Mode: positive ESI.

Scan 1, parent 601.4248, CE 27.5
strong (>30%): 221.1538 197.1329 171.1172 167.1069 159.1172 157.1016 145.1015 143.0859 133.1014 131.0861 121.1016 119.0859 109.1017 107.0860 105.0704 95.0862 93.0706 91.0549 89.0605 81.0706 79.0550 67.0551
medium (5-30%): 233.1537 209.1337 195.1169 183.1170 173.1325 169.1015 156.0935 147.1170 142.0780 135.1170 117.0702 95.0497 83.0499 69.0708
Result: Ion formula C40H57O4+; adduct and structure open. Class: Prenol lipids.
Annotated peaks: 233.1537: C15H21O2+; 221.1538: C14H21O2+; 209.1337: C16H17+; 197.1329: C15H17+; 195.1169: C15H15+; 183.1170: C14H15+; 173.1325: C13H17+; 171.1172: C13H15+; 169.1015: C13H13+; 167.1069: C10H15O2+; 159.1172: C12H15+; 157.1016: C12H13+; 156.0935: C12H12+•; 147.1170: C11H15+; 145.1015: C11H13+; 143.0859: C11H11+; 142.0780: C11H10+•; 135.1170: C10H15+; 133.1014: C10H13+; 131.0861: C10H11+; 121.1016: C9H13+; 119.0859: C9H11+; 117.0702: C9H9+; 109.1017: C8H13+; 107.0860: C8H11+; 105.0704: C8H9+; 95.0862: C7H11+; 95.0497: C6H7O+; 93.0706: C7H9+; 91.0549: C7H7+; 83.0499: C5H7O+; 81.0706: C6H9+; 79.0550: C6H7+; 69.0708: C5H9+; 67.0551: C5H7+

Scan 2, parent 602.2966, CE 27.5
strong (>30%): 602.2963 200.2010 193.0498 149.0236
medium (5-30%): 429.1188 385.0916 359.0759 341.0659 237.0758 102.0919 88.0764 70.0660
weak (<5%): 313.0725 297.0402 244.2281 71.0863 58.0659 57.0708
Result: Precursor ion composition C32H44NO10+; no structure assigned.
Annotated peaks: 602.2963: C32H44NO10+ precursor; 429.1188: C22H21O9+; 385.0916: C20H17O8+; 359.0759: C18H15O8+; 341.0659: C18H13O7+; 313.0725: C17H13O6+; 297.0402: C16H9O6+; 244.2281: C14H30NO2+; 237.0758: C12H13O5+; 200.2010: C12H26NO+; 193.0498: C10H9O4+; 149.0236: C8H5O3+; 102.0919: C5H12NO+; 88.0764: C4H10NO+; 71.0863: C5H11+; 70.0660: C4H8N+; 58.0659: C3H8N+; 57.0708: C4H9+

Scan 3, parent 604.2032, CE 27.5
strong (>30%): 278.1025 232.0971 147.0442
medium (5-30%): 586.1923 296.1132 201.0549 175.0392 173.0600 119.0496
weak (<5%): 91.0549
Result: Ion formula C29H34NO13+; adduct and structure open.
Annotated peaks: 586.1923: C29H32NO12+; 296.1132: C14H18NO6+; 278.1025: C14H16NO5+; 232.0971: C13H14NO3+; 201.0549: C12H9O3+; 175.0392: C10H7O3+; 173.0600: C11H9O2+; 147.0442: C9H7O2+; 119.0496: C8H7O+; 91.0549: C7H7+

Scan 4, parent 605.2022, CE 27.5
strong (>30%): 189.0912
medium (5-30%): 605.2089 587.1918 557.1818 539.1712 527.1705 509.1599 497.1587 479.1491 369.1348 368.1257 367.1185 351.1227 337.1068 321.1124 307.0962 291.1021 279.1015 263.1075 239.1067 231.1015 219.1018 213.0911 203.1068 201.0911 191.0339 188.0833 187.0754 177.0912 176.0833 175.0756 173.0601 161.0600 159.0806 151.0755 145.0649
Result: Ion formula C33H33O11+; adduct and structure open.
Annotated peaks: 605.2089: C33H33O11+ precursor; 587.1918: C33H31O10+; 557.1818: C32H29O9+; 539.1712: C32H27O8+; 527.1705: C31H27O8+; 509.1599: C31H25O7+; 479.1491: C30H23O6+; 369.1348: C21H21O6+; 367.1185: C21H19O6+; 351.1227: C21H19O5+; 337.1068: C20H17O5+; 321.1124: C20H17O4+; 307.0962: C19H15O4+; 291.1021: C19H15O3+; 279.1015: C18H15O3+; 263.1075: C18H15O2+; 239.1067: C16H15O2+; 231.1015: C14H15O3+; 219.1018: C13H15O3+; 213.0911: C14H13O2+; 203.1068: C13H15O2+; 201.0911: C13H13O2+; 191.0339: C10H7O4+; 189.0912: C12H13O2+; 187.0754: C12H11O2+; 177.0912: C11H13O2+; 176.0833: C11H12O2+•; 175.0756: C11H11O2+; 173.0601: C11H9O2+; 161.0600: C10H9O2+; 159.0806: C11H11O+; 151.0755: C9H11O2+; 145.0649: C10H9O+

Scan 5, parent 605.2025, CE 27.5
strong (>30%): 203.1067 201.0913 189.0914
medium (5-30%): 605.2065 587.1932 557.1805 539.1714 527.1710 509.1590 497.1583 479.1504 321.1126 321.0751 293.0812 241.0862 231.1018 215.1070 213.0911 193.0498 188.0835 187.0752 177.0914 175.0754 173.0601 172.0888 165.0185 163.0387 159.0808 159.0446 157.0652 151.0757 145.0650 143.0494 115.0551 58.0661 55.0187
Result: Ion formula C33H33O11+; adduct and structure open.
Annotated peaks: 605.2065: C33H33O11+ precursor; 587.1932: C33H31O10+; 557.1805: C32H29O9+; 539.1714: C32H27O8+; 527.1710: C31H27O8+; 509.1590: C31H25O7+; 479.1504: C30H23O6+; 321.1126: C20H17O4+; 293.0812: C18H13O4+; 241.0862: C15H13O3+; 231.1018: C14H15O3+; 215.1070: C14H15O2+; 213.0911: C14H13O2+; 203.1067: C13H15O2+; 201.0913: C13H13O2+; 193.0498: C10H9O4+; 189.0914: C12H13O2+; 188.0835: C12H12O2+•; 187.0752: C12H11O2+; 177.0914: C11H13O2+; 175.0754: C11H11O2+; 173.0601: C11H9O2+; 172.0888: C12H12O+•; 165.0185: C8H5O4+; 163.0387: C9H7O3+; 159.0808: C11H11O+; 159.0446: C10H7O2+; 157.0652: C11H9O+; 151.0757: C9H11O2+; 145.0650: C10H9O+; 143.0494: C10H7O+; 115.0551: C9H7+; 55.0187: C3H3O+

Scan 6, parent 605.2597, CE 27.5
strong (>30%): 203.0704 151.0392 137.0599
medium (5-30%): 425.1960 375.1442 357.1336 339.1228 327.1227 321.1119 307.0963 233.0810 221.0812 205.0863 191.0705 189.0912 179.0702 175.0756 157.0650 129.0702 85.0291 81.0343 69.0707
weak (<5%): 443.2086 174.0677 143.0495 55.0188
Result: C31H41O12+; most likely C31H40O12 as [M+H]+. No structure assigned.
Annotated peaks: 443.2086: C25H31O7+; 425.1960: C25H29O6+; 375.1442: C20H23O7+; 357.1336: C20H21O6+; 339.1228: C20H19O5+; 327.1227: C19H19O5+; 321.1119: C20H17O4+; 307.0963: C19H15O4+; 233.0810: C13H13O4+; 221.0812: C12H13O4+; 205.0863: C12H13O3+; 203.0704: C12H11O3+; 191.0705: C11H11O3+; 189.0912: C12H13O2+; 179.0702: C10H11O3+; 175.0756: C11H11O2+; 157.0650: C11H9O+; 151.0392: C8H7O3+; 143.0495: C10H7O+; 137.0599: C8H9O2+; 129.0702: C10H9+; 85.0291: C4H5O2+; 81.0343: C5H5O+; 69.0707: C5H9+; 55.0188: C3H3O+

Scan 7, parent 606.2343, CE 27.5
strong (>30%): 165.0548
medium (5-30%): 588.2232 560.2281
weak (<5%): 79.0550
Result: Precursor ion composition C33H36NO10+; no structure assigned.
Annotated peaks: 588.2232: C33H34NO9+; 560.2281: C32H34NO8+; 165.0548: C9H9O3+; 79.0550: C6H7+

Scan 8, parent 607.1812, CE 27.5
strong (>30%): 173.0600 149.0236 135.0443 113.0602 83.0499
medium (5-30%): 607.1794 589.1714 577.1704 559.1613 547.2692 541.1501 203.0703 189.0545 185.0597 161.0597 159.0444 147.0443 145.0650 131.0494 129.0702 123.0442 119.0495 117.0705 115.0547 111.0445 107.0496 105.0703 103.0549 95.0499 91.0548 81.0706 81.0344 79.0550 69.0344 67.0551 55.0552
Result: Tentative composition C32H31O12+.
Annotated peaks: 607.1794: C32H31O12+ precursor; 589.1714: C32H29O11+; 577.1704: C31H29O11+; 559.1613: C31H27O10+; 541.1501: C31H25O9+; 203.0703: C12H11O3+; 189.0545: C11H9O3+; 185.0597: C12H9O2+; 173.0600: C11H9O2+; 161.0597: C10H9O2+; 159.0444: C10H7O2+; 149.0236: C8H5O3+; 147.0443: C9H7O2+; 145.0650: C10H9O+; 135.0443: C8H7O2+; 131.0494: C9H7O+; 129.0702: C10H9+; 123.0442: C7H7O2+; 119.0495: C8H7O+; 117.0705: C9H9+; 115.0547: C9H7+; 113.0602: C6H9O2+; 111.0445: C6H7O2+; 107.0496: C7H7O+; 105.0703: C8H9+; 103.0549: C8H7+; 95.0499: C6H7O+; 91.0548: C7H7+; 83.0499: C5H7O+; 81.0706: C6H9+; 81.0344: C5H5O+; 79.0550: C6H7+; 69.0344: C4H5O+; 67.0551: C5H7+; 55.0552: C4H7+

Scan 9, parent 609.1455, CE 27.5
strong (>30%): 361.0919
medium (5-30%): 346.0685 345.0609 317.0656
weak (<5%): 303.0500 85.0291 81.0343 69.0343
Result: C27H29O16+; most likely C27H28O16 as [M+H]+. No structure assigned. Class: Flavonoids.
Annotated peaks: 361.0919: C18H17O8+; 346.0685: C17H14O8+•; 345.0609: C17H13O8+; 317.0656: C16H13O7+; 303.0500: C15H11O7+; 85.0291: C4H5O2+; 81.0343: C5H5O+; 69.0343: C4H5O+

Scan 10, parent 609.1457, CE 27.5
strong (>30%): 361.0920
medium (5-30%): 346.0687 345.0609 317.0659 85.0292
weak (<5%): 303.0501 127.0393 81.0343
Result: C27H29O16+; most likely C27H28O16 as [M+H]+. No structure assigned. Class: Flavonoids.
Annotated peaks: 361.0920: C18H17O8+; 346.0687: C17H14O8+•; 345.0609: C17H13O8+; 317.0659: C16H13O7+; 303.0501: C15H11O7+; 127.0393: C6H7O3+; 85.0292: C4H5O2+; 81.0343: C5H5O+

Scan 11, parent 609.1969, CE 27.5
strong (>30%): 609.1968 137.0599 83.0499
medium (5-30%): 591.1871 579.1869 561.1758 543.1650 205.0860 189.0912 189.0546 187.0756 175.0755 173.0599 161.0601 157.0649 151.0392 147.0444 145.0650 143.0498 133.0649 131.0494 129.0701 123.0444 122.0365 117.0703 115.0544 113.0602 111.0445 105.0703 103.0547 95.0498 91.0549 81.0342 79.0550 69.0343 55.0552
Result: Tentative composition C32H33O12+.
Annotated peaks: 609.1968: C32H33O12+ precursor; 591.1871: C32H31O11+; 579.1869: C31H31O11+; 561.1758: C31H29O10+; 543.1650: C31H27O9+; 205.0860: C12H13O3+; 189.0912: C12H13O2+; 189.0546: C11H9O3+; 187.0756: C12H11O2+; 175.0755: C11H11O2+; 173.0599: C11H9O2+; 161.0601: C10H9O2+; 157.0649: C11H9O+; 151.0392: C8H7O3+; 147.0444: C9H7O2+; 145.0650: C10H9O+; 143.0498: C10H7O+; 137.0599: C8H9O2+; 133.0649: C9H9O+; 131.0494: C9H7O+; 129.0701: C10H9+; 123.0444: C7H7O2+; 117.0703: C9H9+; 115.0544: C9H7+; 113.0602: C6H9O2+; 111.0445: C6H7O2+; 105.0703: C8H9+; 103.0547: C8H7+; 95.0498: C6H7O+; 91.0549: C7H7+; 83.0499: C5H7O+; 81.0342: C5H5O+; 79.0550: C6H7+; 69.0343: C4H5O+; 55.0552: C4H7+

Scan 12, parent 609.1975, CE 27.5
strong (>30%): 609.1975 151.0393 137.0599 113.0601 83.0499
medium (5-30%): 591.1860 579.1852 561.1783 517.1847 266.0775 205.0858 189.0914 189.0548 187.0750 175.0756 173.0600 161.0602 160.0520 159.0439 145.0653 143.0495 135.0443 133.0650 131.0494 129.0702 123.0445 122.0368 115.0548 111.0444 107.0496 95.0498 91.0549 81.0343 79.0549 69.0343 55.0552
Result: Tentative composition C32H33O12+.
Annotated peaks: 609.1975: C32H33O12+ precursor; 591.1860: C32H31O11+; 561.1783: C31H29O10+; 205.0858: C12H13O3+; 189.0914: C12H13O2+; 189.0548: C11H9O3+; 187.0750: C12H11O2+; 175.0756: C11H11O2+; 173.0600: C11H9O2+; 161.0602: C10H9O2+; 159.0439: C10H7O2+; 151.0393: C8H7O3+; 145.0653: C10H9O+; 143.0495: C10H7O+; 137.0599: C8H9O2+; 135.0443: C8H7O2+; 133.0650: C9H9O+; 131.0494: C9H7O+; 129.0702: C10H9+; 123.0445: C7H7O2+; 115.0548: C9H7+; 113.0601: C6H9O2+; 111.0444: C6H7O2+; 107.0496: C7H7O+; 95.0498: C6H7O+; 91.0549: C7H7+; 83.0499: C5H7O+; 81.0343: C5H5O+; 79.0549: C6H7+; 69.0343: C4H5O+; 55.0552: C4H7+

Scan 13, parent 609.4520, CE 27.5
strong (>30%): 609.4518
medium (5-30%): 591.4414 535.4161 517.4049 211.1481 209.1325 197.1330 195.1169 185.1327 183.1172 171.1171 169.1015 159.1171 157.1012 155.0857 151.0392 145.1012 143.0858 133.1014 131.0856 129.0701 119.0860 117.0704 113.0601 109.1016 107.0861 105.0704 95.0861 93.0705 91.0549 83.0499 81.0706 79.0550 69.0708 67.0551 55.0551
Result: Ion formula C39H61O5+; adduct and structure open.
Annotated peaks: 609.4518: C39H61O5+ precursor; 591.4414: C39H59O4+; 535.4161: C36H55O3+; 517.4049: C36H53O2+; 211.1481: C16H19+; 209.1325: C16H17+; 197.1330: C15H17+; 195.1169: C15H15+; 185.1327: C14H17+; 183.1172: C14H15+; 171.1171: C13H15+; 169.1015: C13H13+; 159.1171: C12H15+; 157.1012: C12H13+; 155.0857: C12H11+; 151.0392: C8H7O3+; 145.1012: C11H13+; 143.0858: C11H11+; 133.1014: C10H13+; 131.0856: C10H11+; 129.0701: C10H9+; 119.0860: C9H11+; 117.0704: C9H9+; 113.0601: C6H9O2+; 109.1016: C8H13+; 107.0861: C8H11+; 105.0704: C8H9+; 95.0861: C7H11+; 93.0705: C7H9+; 91.0549: C7H7+; 83.0499: C5H7O+; 81.0706: C6H9+; 79.0550: C6H7+; 69.0708: C5H9+; 67.0551: C5H7+; 55.0551: C4H7+

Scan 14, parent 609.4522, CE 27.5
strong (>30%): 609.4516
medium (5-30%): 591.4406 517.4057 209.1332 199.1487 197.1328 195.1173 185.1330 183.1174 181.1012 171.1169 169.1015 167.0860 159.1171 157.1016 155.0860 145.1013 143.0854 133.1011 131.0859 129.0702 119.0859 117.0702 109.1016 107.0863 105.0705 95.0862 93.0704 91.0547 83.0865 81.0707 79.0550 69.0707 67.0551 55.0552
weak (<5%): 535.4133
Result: Ion formula C39H61O5+; adduct and structure open.
Annotated peaks: 609.4516: C39H61O5+ precursor; 591.4406: C39H59O4+; 517.4057: C36H53O2+; 209.1332: C16H17+; 199.1487: C15H19+; 197.1328: C15H17+; 195.1173: C15H15+; 185.1330: C14H17+; 183.1174: C14H15+; 181.1012: C14H13+; 171.1169: C13H15+; 169.1015: C13H13+; 167.0860: C13H11+; 159.1171: C12H15+; 157.1016: C12H13+; 155.0860: C12H11+; 145.1013: C11H13+; 143.0854: C11H11+; 133.1011: C10H13+; 131.0859: C10H11+; 129.0702: C10H9+; 119.0859: C9H11+; 117.0702: C9H9+; 109.1016: C8H13+; 107.0863: C8H11+; 105.0705: C8H9+; 95.0862: C7H11+; 93.0704: C7H9+; 91.0547: C7H7+; 83.0865: C6H11+; 81.0707: C6H9+; 79.0550: C6H7+; 69.0707: C5H9+; 67.0551: C5H7+; 55.0552: C4H7+

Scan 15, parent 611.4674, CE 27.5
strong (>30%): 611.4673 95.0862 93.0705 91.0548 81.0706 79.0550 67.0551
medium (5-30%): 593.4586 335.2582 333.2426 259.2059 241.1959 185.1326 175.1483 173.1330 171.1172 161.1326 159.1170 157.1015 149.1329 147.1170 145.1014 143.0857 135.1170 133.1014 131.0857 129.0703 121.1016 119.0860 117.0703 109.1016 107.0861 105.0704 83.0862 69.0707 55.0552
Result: Ion formula C39H63O5+; adduct and structure open.
Annotated peaks: 611.4673: C39H63O5+ precursor; 593.4586: C39H61O4+; 335.2582: C21H35O3+; 333.2426: C21H33O3+; 259.2059: C18H27O+; 241.1959: C18H25+; 185.1326: C14H17+; 175.1483: C13H19+; 173.1330: C13H17+; 171.1172: C13H15+; 161.1326: C12H17+; 159.1170: C12H15+; 157.1015: C12H13+; 149.1329: C11H17+; 147.1170: C11H15+; 145.1014: C11H13+; 143.0857: C11H11+; 135.1170: C10H15+; 133.1014: C10H13+; 131.0857: C10H11+; 129.0703: C10H9+; 121.1016: C9H13+; 119.0860: C9H11+; 117.0703: C9H9+; 109.1016: C8H13+; 107.0861: C8H11+; 105.0704: C8H9+; 95.0862: C7H11+; 93.0705: C7H9+; 91.0548: C7H7+; 83.0862: C6H11+; 81.0706: C6H9+; 79.0550: C6H7+; 69.0707: C5H9+; 67.0551: C5H7+; 55.0552: C4H7+

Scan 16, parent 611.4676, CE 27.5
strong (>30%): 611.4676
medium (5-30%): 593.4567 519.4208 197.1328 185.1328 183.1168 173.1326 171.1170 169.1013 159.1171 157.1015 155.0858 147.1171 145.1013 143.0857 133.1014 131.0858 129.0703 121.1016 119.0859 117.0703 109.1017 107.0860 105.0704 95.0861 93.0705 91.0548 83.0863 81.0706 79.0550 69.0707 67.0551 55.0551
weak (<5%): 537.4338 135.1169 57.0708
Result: Ion formula C39H63O5+; adduct and structure open.
Annotated peaks: 611.4676: C39H63O5+ precursor; 593.4567: C39H61O4+; 519.4208: C36H55O2+; 197.1328: C15H17+; 185.1328: C14H17+; 183.1168: C14H15+; 173.1326: C13H17+; 171.1170: C13H15+; 169.1013: C13H13+; 159.1171: C12H15+; 157.1015: C12H13+; 155.0858: C12H11+; 147.1171: C11H15+; 145.1013: C11H13+; 143.0857: C11H11+; 135.1169: C10H15+; 133.1014: C10H13+; 131.0858: C10H11+; 129.0703: C10H9+; 121.1016: C9H13+; 119.0859: C9H11+; 117.0703: C9H9+; 109.1017: C8H13+; 107.0860: C8H11+; 105.0704: C8H9+; 95.0861: C7H11+; 93.0705: C7H9+; 91.0548: C7H7+; 83.0863: C6H11+; 81.0706: C6H9+; 79.0550: C6H7+; 69.0707: C5H9+; 67.0551: C5H7+; 57.0708: C4H9+; 55.0551: C4H7+

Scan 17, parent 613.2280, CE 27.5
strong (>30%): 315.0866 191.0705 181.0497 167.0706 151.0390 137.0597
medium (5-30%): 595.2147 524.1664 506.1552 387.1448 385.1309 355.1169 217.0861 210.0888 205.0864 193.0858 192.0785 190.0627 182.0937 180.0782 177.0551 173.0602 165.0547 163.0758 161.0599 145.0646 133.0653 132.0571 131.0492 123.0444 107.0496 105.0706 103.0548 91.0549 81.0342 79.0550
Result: C32H37O12+; most likely C32H36O12 as [M+H]+. No structure assigned.
Annotated peaks: 387.1448: C21H23O7+; 315.0866: C17H15O6+; 217.0861: C13H13O3+; 210.0888: C11H14O4+•; 205.0864: C12H13O3+; 193.0858: C11H13O3+; 192.0785: C11H12O3+•; 191.0705: C11H11O3+; 190.0627: C11H10O3+•; 182.0937: C10H14O3+•; 181.0497: C9H9O4+; 180.0782: C10H12O3+•; 177.0551: C10H9O3+; 173.0602: C11H9O2+; 167.0706: C9H11O3+; 165.0547: C9H9O3+; 163.0758: C10H11O2+; 161.0599: C10H9O2+; 151.0390: C8H7O3+; 145.0646: C10H9O+; 137.0597: C8H9O2+; 133.0653: C9H9O+; 132.0571: C9H8O+•; 131.0492: C9H7O+; 123.0444: C7H7O2+; 107.0496: C7H7O+; 105.0706: C8H9+; 103.0548: C8H7+; 91.0549: C7H7+; 81.0342: C5H5O+; 79.0550: C6H7+

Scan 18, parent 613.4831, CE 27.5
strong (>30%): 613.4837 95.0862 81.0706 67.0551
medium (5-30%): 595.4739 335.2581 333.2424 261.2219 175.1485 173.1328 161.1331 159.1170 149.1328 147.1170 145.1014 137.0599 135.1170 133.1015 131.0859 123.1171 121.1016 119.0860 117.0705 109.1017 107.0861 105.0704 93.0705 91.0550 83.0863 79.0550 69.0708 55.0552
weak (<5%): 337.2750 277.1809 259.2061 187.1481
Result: C39H65O5+; most likely C39H64O5 as [M+H]+. No structure assigned. Class: Glycerolipids.
Annotated peaks: 613.4837: C39H65O5+ precursor; 595.4739: C39H63O4+; 337.2750: C21H37O3+; 335.2581: C21H35O3+; 333.2424: C21H33O3+; 277.1809: C17H25O3+; 261.2219: C18H29O+; 259.2061: C18H27O+; 187.1481: C14H19+; 175.1485: C13H19+; 173.1328: C13H17+; 161.1331: C12H17+; 159.1170: C12H15+; 149.1328: C11H17+; 147.1170: C11H15+; 145.1014: C11H13+; 137.0599: C8H9O2+; 135.1170: C10H15+; 133.1015: C10H13+; 131.0859: C10H11+; 123.1171: C9H15+; 121.1016: C9H13+; 119.0860: C9H11+; 117.0705: C9H9+; 109.1017: C8H13+; 107.0861: C8H11+; 105.0704: C8H9+; 95.0862: C7H11+; 93.0705: C7H9+; 91.0550: C7H7+; 83.0863: C6H11+; 81.0706: C6H9+; 79.0550: C6H7+; 69.0708: C5H9+; 67.0551: C5H7+; 55.0552: C4H7+

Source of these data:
Study organism: Zanthoxylum armatum
MS platform: Q Exactive
Study: Reference metabolome of Zanthoxylum armatum, several tissues, redundant spectra removed
